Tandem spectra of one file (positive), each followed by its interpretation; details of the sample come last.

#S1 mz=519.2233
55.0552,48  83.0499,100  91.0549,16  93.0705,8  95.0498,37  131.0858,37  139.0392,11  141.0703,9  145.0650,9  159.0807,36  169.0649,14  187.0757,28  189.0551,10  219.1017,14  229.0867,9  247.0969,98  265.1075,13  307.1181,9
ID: Composition C27H35O10+; not identified further. Energy setting: 27.5.

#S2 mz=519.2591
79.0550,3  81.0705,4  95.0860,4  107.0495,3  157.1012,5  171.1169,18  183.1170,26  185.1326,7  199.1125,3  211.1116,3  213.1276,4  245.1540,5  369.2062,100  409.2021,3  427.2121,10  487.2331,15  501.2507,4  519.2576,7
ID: C28H39O9+; most likely C28H38O9 as [M+H]+. No structure assigned. Energy setting: 27.5.

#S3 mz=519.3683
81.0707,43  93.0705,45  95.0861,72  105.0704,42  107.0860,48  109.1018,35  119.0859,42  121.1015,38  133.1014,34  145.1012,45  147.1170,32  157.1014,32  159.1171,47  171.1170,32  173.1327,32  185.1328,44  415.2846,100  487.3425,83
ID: C31H51O6+; most likely C31H50O6 as [M+H]+. No structure assigned. Energy setting: 27.5.

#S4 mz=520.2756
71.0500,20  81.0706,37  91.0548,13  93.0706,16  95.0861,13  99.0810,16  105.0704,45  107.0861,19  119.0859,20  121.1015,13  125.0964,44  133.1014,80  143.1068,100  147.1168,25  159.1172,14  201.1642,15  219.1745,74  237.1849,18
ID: C24H42NO11+; most likely C24H38O11 as [M+NH4]+. No structure assigned. Energy setting: 27.5.

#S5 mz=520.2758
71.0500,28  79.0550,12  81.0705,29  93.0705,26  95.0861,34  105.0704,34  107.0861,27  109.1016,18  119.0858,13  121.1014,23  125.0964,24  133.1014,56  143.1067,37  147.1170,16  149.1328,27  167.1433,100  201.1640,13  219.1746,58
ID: C24H42NO11+; most likely C24H38O11 as [M+NH4]+. No structure assigned. Energy setting: 27.5.

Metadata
Study organism: Melia azedarach
Acquired on: Q Exactive
Title: Reference metabolome of Melia azedarach, several tissues, redundant spectra removed
